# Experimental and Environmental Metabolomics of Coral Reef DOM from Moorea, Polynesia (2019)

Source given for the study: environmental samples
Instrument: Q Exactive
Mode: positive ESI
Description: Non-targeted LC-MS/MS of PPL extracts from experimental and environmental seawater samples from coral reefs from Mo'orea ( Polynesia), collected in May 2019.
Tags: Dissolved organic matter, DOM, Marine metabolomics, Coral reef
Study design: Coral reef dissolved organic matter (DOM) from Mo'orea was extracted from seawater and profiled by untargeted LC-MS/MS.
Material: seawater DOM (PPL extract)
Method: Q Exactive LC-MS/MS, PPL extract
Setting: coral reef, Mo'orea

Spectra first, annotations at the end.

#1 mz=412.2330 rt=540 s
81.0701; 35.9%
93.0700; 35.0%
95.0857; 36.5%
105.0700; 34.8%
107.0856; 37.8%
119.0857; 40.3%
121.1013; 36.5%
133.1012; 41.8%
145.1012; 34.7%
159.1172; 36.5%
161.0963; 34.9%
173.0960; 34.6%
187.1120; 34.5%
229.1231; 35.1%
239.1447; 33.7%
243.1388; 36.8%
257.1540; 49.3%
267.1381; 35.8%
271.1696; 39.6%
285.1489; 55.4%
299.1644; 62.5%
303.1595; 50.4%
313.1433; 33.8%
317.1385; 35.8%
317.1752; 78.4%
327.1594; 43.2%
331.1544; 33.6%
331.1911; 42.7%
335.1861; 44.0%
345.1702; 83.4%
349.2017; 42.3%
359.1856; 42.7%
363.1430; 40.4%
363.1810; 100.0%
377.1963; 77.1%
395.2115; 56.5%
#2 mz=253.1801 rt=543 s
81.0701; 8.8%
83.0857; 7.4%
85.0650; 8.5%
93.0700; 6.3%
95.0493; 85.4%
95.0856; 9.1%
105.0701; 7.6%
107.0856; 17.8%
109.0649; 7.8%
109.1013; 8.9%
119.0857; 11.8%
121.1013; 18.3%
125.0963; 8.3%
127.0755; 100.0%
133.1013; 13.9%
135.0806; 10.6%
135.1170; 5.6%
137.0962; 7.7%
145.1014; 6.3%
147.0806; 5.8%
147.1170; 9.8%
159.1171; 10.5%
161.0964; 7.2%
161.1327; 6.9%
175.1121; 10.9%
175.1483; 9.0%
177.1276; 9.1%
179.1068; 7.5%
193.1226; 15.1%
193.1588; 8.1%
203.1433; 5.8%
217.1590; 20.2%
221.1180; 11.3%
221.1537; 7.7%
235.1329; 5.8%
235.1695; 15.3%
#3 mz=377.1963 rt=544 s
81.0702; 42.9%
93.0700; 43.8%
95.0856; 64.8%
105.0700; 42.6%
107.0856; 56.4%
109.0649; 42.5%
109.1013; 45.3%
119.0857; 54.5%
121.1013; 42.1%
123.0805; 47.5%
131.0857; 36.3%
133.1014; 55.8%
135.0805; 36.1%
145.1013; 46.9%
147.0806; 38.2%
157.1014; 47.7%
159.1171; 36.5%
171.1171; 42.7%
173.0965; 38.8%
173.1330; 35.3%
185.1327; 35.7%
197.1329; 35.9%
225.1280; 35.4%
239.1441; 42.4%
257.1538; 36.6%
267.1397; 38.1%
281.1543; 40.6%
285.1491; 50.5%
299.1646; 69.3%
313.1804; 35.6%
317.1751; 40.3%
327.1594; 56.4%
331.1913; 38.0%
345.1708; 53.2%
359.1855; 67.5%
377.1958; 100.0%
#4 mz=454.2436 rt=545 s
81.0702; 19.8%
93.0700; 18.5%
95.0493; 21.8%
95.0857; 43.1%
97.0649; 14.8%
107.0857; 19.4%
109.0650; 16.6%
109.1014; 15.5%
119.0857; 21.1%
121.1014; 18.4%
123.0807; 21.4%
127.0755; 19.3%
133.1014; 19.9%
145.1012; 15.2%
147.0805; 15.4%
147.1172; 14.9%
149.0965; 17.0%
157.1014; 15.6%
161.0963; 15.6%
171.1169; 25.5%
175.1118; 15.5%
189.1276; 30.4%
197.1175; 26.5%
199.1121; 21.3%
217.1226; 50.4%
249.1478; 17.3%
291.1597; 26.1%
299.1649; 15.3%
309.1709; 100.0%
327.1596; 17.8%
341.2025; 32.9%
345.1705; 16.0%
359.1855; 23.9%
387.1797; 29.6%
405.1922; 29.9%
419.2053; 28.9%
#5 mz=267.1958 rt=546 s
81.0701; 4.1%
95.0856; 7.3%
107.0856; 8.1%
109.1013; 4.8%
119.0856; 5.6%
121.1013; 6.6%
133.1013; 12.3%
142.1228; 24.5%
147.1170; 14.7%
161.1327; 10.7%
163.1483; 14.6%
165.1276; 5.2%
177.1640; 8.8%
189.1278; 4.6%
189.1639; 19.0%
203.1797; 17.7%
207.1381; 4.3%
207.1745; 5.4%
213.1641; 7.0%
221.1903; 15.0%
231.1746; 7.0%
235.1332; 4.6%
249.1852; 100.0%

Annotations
1 (412.2330): Likely formula C21H30O7 ([M+NH4]+, ion C21H34NO7+).
Fragment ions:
  81.0701 C6H9+
  93.0700 C7H9+
  95.0857 C7H11+
  105.0700 C8H9+
  107.0856 C8H11+
  119.0857 C9H11+
  121.1013 C9H13+
  133.1012 C10H13+
  145.1012 C11H13+
  159.1172 C12H15+
  161.0963 C11H13O+
  173.0960 C12H13O+
  187.1120 C13H15O+
  267.1381 C18H19O2+
  271.1696 C18H23O2+
  285.1489 C18H21O3+
  299.1644 C19H23O3+
  303.1595 C18H23O4+
  313.1433 C19H21O4+
  317.1385 C18H21O5+
  317.1752 C19H25O4+
  327.1594 C20H23O4+
  331.1544 C19H23O5+
  331.1911 C20H27O4+
  335.1861 C19H27O5+
  345.1702 C20H25O5+
  349.2017 C20H29O5+
  359.1856 C21H27O5+
  363.1810 C20H27O6+
  377.1963 C21H29O6+
2 (253.1801): Likely formula C15H24O3 ([M+H]+, ion C15H25O3+).
Fragment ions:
  81.0701 C6H9+
  83.0857 C6H11+
  85.0650 C5H9O+
  93.0700 C7H9+
  95.0493 C6H7O+
  95.0856 C7H11+
  105.0701 C8H9+
  107.0856 C8H11+
  109.0649 C7H9O+
  109.1013 C8H13+
  119.0857 C9H11+
  121.1013 C9H13+
  125.0963 C8H13O+
  127.0755 C7H11O2+
  133.1013 C10H13+
  135.0806 C9H11O+
  135.1170 C10H15+
  137.0962 C9H13O+
  147.1170 C11H15+
  159.1171 C12H15+
  161.1327 C12H17+
  175.1121 C12H15O+
  175.1483 C13H19+
  177.1276 C12H17O+
  179.1068 C11H15O2+
  193.1226 C12H17O2+
  193.1588 C13H21O+
  203.1433 C14H19O+
  217.1590 C15H21O+
  221.1537 C14H21O2+
  235.1695 C15H23O2+
3 (377.1963): Composition C21H29O6+; not identified further. Class: Prenol lipids.
Fragment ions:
  81.0702 C6H9+
  93.0700 C7H9+
  95.0856 C7H11+
  105.0700 C8H9+
  107.0856 C8H11+
  109.0649 C7H9O+
  109.1013 C8H13+
  119.0857 C9H11+
  121.1013 C9H13+
  123.0805 C8H11O+
  131.0857 C10H11+
  133.1014 C10H13+
  135.0805 C9H11O+
  145.1013 C11H13+
  147.0806 C10H11O+
  157.1014 C12H13+
  159.1171 C12H15+
  171.1171 C13H15+
  173.0965 C12H13O+
  173.1330 C13H17+
  185.1327 C14H17+
  197.1329 C15H17+
  225.1280 C16H17O+
  239.1441 C17H19O+
  257.1538 C17H21O2+
  281.1543 C19H21O2+
  285.1491 C18H21O3+
  299.1646 C19H23O3+
  313.1804 C20H25O3+
  317.1751 C19H25O4+
  327.1594 C20H23O4+
  331.1913 C20H27O4+
  345.1708 C20H25O5+
  359.1855 C21H27O5+
  377.1958 C21H29O6+ precursor
4 (454.2436): Likely formula C23H32O8 ([M+NH4]+, ion C23H36NO8+).
Fragment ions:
  81.0702 C6H9+
  93.0700 C7H9+
  95.0493 C6H7O+
  95.0857 C7H11+
  97.0649 C6H9O+
  107.0857 C8H11+
  109.0650 C7H9O+
  109.1014 C8H13+
  119.0857 C9H11+
  121.1014 C9H13+
  123.0807 C8H11O+
  127.0755 C7H11O2+
  133.1014 C10H13+
  145.1012 C11H13+
  147.0805 C10H11O+
  147.1172 C11H15+
  149.0965 C10H13O+
  157.1014 C12H13+
  161.0963 C11H13O+
  171.1169 C13H15+
  175.1118 C12H15O+
  189.1276 C13H17O+
  197.1175 C11H17O3+
  199.1121 C14H15O+
  217.1226 C14H17O2+
  249.1478 C15H21O3+
  291.1597 C17H23O4+
  309.1709 C17H25O5+
  327.1596 C20H23O4+
  345.1705 C20H25O5+
  359.1855 C21H27O5+
  387.1797 C22H27O6+
  405.1922 C22H29O7+
5 (267.1958): Likely formula C16H26O3 ([M+H]+, ion C16H27O3+).
Fragment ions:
  81.0701 C6H9+
  95.0856 C7H11+
  107.0856 C8H11+
  109.1013 C8H13+
  119.0856 C9H11+
  121.1013 C9H13+
  133.1013 C10H13+
  147.1170 C11H15+
  161.1327 C12H17+
  163.1483 C12H19+
  165.1276 C11H17O+
  177.1640 C13H21+
  189.1278 C13H17O+
  189.1639 C14H21+
  203.1797 C15H23+
  207.1381 C13H19O2+
  207.1745 C14H23O+
  213.1641 C16H21+
  221.1903 C15H25O+
  231.1746 C16H23O+
  249.1852 C16H25O2+
